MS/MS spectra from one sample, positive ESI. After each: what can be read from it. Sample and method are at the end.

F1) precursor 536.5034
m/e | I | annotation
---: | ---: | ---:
238.253 | 22.7 | C16H32N+
250.253 | 100.0 | C17H32N+
268.263 | 12.1 | C17H34NO+
Result: Composition C34H66NO3+; not identified further. Likely class: Sphingolipids. Estimated probability 1.00. Elutes at 23.4 min.

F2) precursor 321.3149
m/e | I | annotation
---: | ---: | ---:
67.054 | 10.7 | C5H7+
69.070 | 38.1 | C5H9+
71.085 | 10.3 | C5H11+
81.070 | 35.7 | C6H9+
83.085 | 55.1 | C6H11+
85.101 | 10.4 | C6H13+
93.070 | 8.2 | C7H9+
95.085 | 51.0 | C7H11+
97.065 | 11.3 | C6H9O+
97.101 | 60.5 | C7H13+
107.085 | 10.0 | C8H11+
109.101 | 41.7 | C8H13+
111.080 | 11.7 | C7H11O+
111.117 | 30.4 | C8H15+
121.101 | 20.0 | C9H13+
123.117 | 20.8 | C9H15+
135.117 | 22.8 | C10H15+
137.133 | 9.8 | C10H17+
149.133 | 15.5 | C11H17+
163.148 | 9.6 | C12H19+
303.305 | 31.0 | C22H39+
321.315 | 100.0 | C22H41O+ (precursor)
Result: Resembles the [M+H-H2O]+ spectrum of FA 16:1 (m/z 237.2213); the precursor differs by +C6H12. (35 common, 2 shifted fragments) Ion formula C22H41O+. Reads as C6H12 more (longer chain). Elutes at 22.2 min.

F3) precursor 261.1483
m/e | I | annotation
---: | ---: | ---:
133.066 | 27.7 | C9H9O+
145.063 | 26.0 | 
145.101 | 36.7 | C11H13+
159.080 | 38.1 | C11H11O+
159.117 | 45.7 | C12H15+
161.059 | 22.7 | C10H9O2+
173.096 | 41.5 | C12H13O+
173.132 | 38.6 | C13H17+
187.111 | 57.2 | C13H15O+
187.148 | 37.1 | C14H19+
189.091 | 21.4 | C12H13O2+
191.106 | 41.5 | C12H15O2+
201.090 | 80.8 | C13H13O2+
201.126 | 55.6 | C14H17O+
201.163 | 21.6 | 
205.976 | 21.5 | 
215.107 | 40.9 | C14H15O2+
215.144 | 24.0 | 
219.101 | 36.9 | C13H15O3+
219.139 | 43.0 | C14H19O2+
243.139 | 56.5 | C16H19O2+
261.150 | 100.0 | C16H21O3+ (precursor)
Result: Composition C16H21O3+; not identified further. Estimated probability 1.00. Elutes at 25.3 min.

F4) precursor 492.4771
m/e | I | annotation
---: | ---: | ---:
252.269 | 11.9 | C17H34N+
264.269 | 100.0 | C18H34N+
282.279 | 13.2 | C18H36NO+
Result: Cer 18:1;O2/14:0, C32H63NO3, [M+H-H2O]+; ceramide by its class-specific fragments. Elutes at 23.8 min.

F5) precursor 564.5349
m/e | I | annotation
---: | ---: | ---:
266.284 | 23.3 | C18H36N+
278.284 | 100.0 | C19H36N+
279.288 | 11.8 | 
292.300 | 3.3 | 
296.295 | 12.5 | C19H38NO+
Result: Composition C36H70NO3+; not identified further. Likely class: Sphingolipids. Estimated probability 1.00. Elutes at 24.5 min.

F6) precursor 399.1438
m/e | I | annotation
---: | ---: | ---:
325.112 | 3.0 | 
330.112 | 3.6 | 
339.120 | 5.6 | 
341.070 | 3.6 | 
343.117 | 48.8 | C19H19O6+
353.138 | 6.1 | C21H21O5+
357.133 | 70.7 | C20H21O6+
363.121 | 5.3 | C22H19O5+
371.149 | 100.0 | C21H23O6+
381.132 | 9.8 | C22H21O6+
384.119 | 7.0 | 
399.146 | 70.8 | C22H23O7+ (precursor)
Result: Ion C22H23O7+, likely [M+H]+ of C22H22O7; structure open. Estimated probability 0.73. Elutes at 23.7 min.

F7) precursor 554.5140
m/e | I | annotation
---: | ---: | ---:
55.924 | 4.0 | 
60.044 | 9.7 | C2H6NO+
67.054 | 7.3 | C5H7+
80.973 | 4.4 | 
81.069 | 10.8 | C6H9+
83.085 | 9.2 | C6H11+
95.085 | 20.4 | C7H11+
97.101 | 9.8 | C7H13+
107.085 | 7.9 | C8H11+
109.101 | 8.6 | C8H13+
121.100 | 8.1 | C9H13+
135.116 | 5.0 | C10H15+
238.253 | 7.9 | C16H32N+
244.227 | 13.2 | C14H30NO2+
250.253 | 36.0 | C17H32N+
264.269 | 7.2 | C18H34N+
266.284 | 8.9 | C18H36N+
280.300 | 9.2 | C19H38N+
284.295 | 8.3 | C18H38NO+
292.300 | 100.0 | C20H38N+
310.310 | 97.4 | C20H40NO+
536.503 | 26.1 | C34H66NO3+
Result: [M+H]+ of Cer 34:1;O3, C34H67NO4. Estimated probability 0.92. Elutes at 23.4 min.

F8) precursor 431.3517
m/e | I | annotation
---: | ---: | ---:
57.070 | 4.0 | C4H9+
71.085 | 6.3 | C5H11+
85.101 | 4.7 | C6H13+
95.085 | 6.0 | C7H11+
137.060 | 4.4 | C8H9O2+
151.075 | 25.8 | C9H11O2+
165.054 | 14.6 | C9H9O3+
165.091 | 12.3 | C10H13O2+
167.070 | 100.0 | C9H11O3+
175.076 | 4.0 | 
177.091 | 5.4 | C11H13O2+
179.070 | 7.8 | C10H11O3+
179.106 | 5.2 | C11H15O2+
181.086 | 4.2 | C10H13O3+
189.091 | 8.9 | C12H13O2+
193.086 | 19.1 | C11H13O3+
203.106 | 7.4 | C13H15O2+
207.101 | 16.9 | C12H15O3+
217.124 | 4.7 | 
221.117 | 6.8 | C13H17O3+
231.137 | 3.5 | 
431.354 | 5.1 | C28H47O3+ (precursor)
Result: Composition C28H47O3+; not identified further. Estimated probability 0.99. Elutes at 23.4 min.

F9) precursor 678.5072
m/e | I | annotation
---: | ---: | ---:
86.096 | 12.0 | C5H12N+
125.000 | 10.1 | C2H6O4P+
184.073 | 100.0 | C5H15NO4P+
Result: Level 3: PC 28:0 | C36H72NO8P | [M+H]+. Elutes at 24.2 min.

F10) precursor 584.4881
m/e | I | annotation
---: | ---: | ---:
69.070 | 3.9 | 
81.070 | 4.3 | C6H9+
83.085 | 6.6 | C6H11+
90.055 | 100.0 | C3H8NO2+
93.070 | 3.5 | 
95.085 | 4.7 | C7H11+
97.101 | 5.6 | C7H13+
107.086 | 3.0 | 
121.101 | 10.1 | C9H13+
135.117 | 10.8 | C10H15+
149.132 | 4.8 | C11H17+
219.210 | 6.8 | C16H27+
237.222 | 6.3 | C16H29O+
266.248 | 9.1 | C17H32NO+
326.268 | 7.1 | C19H36NO3+
Result: Tentative composition C34H66NO6+. Estimated probability 0.87. Elutes at 23.7 min.

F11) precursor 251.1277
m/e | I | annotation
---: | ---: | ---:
95.049 | 16.9 | C6H7O+
122.071 | 17.1 | 
131.085 | 12.5 | C10H11+
135.080 | 13.7 | C9H11O+
149.024 | 13.0 | C8H5O3+
149.096 | 12.4 | C10H13O+
153.069 | 34.0 | C12H9+
163.112 | 12.1 | C11H15O+
167.085 | 10.9 | C13H11+
177.091 | 15.1 | C11H13O2+
191.107 | 13.0 | C12H15O2+
191.143 | 14.1 | 
193.049 | 21.5 | C10H9O4+
195.101 | 100.0 | C11H15O3+
204.880 | 10.2 | 
205.123 | 19.0 | C13H17O2+
206.101 | 16.5 | 
209.134 | 11.9 | 
223.075 | 13.2 | 
223.154 | 13.4 | 
233.037 | 32.3 | 
233.117 | 16.7 | C14H17O3+
Result: Composition C14H19O4+; not identified further. Estimated probability 1.00. Elutes at 25.2 min.

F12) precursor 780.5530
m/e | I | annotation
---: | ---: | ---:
86.096 | 20.6 | C5H12N+
125.000 | 15.6 | C2H6O4P+
184.073 | 100.0 | C5H15NO4P+
Result: Level 3: PC 36:5 | C44H78NO8P | [M+H]+. Only the total of carbons and double bonds is known. Elutes at 23.9 min.

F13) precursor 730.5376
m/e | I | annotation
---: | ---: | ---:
86.096 | 22.9 | C5H12N+
104.107 | 3.3 | 
125.000 | 16.1 | C2H6O4P+
184.073 | 100.0 | C5H15NO4P+
Result: Fragments are those of a phosphatidylcholine. Mass fits PC 32:2, C40H76NO8P, as [M+H]+. Elutes at 24.8 min.

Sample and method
Source given for the study: environmental samples
MS platform: Q Exactive
Preparation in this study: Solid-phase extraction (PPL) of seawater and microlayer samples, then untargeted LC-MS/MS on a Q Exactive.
Material: total organic matter
Extract: solid-phase extraction (PPL)
Setting: seaspray mesocosm
Data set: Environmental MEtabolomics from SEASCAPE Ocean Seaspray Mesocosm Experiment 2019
